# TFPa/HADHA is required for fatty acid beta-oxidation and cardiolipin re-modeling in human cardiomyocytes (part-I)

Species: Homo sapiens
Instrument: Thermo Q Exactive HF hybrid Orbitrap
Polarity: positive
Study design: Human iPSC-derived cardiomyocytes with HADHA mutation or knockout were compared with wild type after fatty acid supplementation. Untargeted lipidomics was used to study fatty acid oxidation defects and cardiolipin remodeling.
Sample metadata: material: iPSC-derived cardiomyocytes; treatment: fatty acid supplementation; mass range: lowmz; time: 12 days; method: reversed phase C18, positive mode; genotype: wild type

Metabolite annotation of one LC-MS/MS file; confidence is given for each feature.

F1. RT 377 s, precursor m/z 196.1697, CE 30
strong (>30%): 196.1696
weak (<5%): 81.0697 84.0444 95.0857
Ion formula C12H22NO+; adduct and structure open.
Assigned peaks: 81.0697 = C6H9+; 84.0444 = C4H6NO+; 95.0857 = C7H11+; 196.1696 = precursor

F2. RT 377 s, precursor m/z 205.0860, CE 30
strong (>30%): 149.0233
Ion formula C12H13O3+; adduct and structure open.
Assigned peaks: 149.0233 = C8H5O3+ (loss of C4H8)

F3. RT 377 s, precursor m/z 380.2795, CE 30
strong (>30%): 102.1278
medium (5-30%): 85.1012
Ion formula C22H38NO4+; adduct and structure open.
Assigned peaks: 85.1012 = C6H13+; 102.1278 = C6H16N+

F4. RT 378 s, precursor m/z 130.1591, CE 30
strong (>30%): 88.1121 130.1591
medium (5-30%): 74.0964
Ion formula C8H20N+; adduct and structure open. Likely class: Organonitrogen compounds.
Assigned peaks: 74.0964 = C4H12N+ (loss of C4H8); 88.1121 = C5H14N+ (loss of C3H6); 130.1591 = precursor

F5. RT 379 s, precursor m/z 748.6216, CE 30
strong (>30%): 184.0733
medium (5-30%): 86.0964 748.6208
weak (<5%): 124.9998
[M+H]+ of PC O-34:0, C42H86NO7P.
Assigned peaks: 86.0964 = C5H12N+; 124.9998 = C2H6O4P+; 184.0733 = C5H15NO4P+; 748.6208 = precursor

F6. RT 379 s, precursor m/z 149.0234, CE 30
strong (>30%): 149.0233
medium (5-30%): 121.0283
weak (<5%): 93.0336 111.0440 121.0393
Ion formula C8H5O3+; adduct and structure open.
Assigned peaks: 93.0336 = C6H5O+ (loss of C2O2); 121.0283 = C7H5O2+ (loss of CO); 149.0233 = precursor

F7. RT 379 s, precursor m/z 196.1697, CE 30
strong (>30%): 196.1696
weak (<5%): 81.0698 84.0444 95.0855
Ion formula C12H22NO+; adduct and structure open.
Assigned peaks: 81.0698 = C6H9+; 84.0444 = C4H6NO+; 95.0855 = C7H11+; 196.1696 = precursor

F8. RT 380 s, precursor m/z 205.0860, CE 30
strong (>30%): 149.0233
Ion formula C12H13O3+; adduct and structure open.
Assigned peaks: 149.0233 = C8H5O3+ (loss of C4H8)

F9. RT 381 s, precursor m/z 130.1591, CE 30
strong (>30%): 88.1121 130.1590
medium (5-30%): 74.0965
Ion formula C8H20N+; adduct and structure open. Likely class: Organonitrogen compounds.
Assigned peaks: 74.0965 = C4H12N+ (loss of C4H8); 88.1121 = C5H14N+ (loss of C3H6); 130.1590 = precursor

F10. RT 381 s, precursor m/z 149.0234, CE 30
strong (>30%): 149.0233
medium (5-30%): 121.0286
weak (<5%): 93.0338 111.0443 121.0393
Ion formula C8H5O3+; adduct and structure open.
Assigned peaks: 93.0338 = C6H5O+ (loss of C2O2); 121.0286 = C7H5O2+ (loss of CO); 149.0233 = precursor

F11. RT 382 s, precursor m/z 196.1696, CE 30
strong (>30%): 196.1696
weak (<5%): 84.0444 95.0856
Ion formula C12H22NO+; adduct and structure open.
Assigned peaks: 84.0444 = C4H6NO+; 95.0856 = C7H11+; 196.1696 = precursor

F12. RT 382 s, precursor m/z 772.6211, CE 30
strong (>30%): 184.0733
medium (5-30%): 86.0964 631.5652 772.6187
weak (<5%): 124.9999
ether phosphatidylcholine; PC O-36:2; C44H86NO7P; [M+H]+. Only the total of carbons and double bonds is known.
Assigned peaks: 86.0964 = C5H12N+; 184.0733 = C5H15NO4P+; 631.5652 = C41H75O4+; 772.6187 = precursor
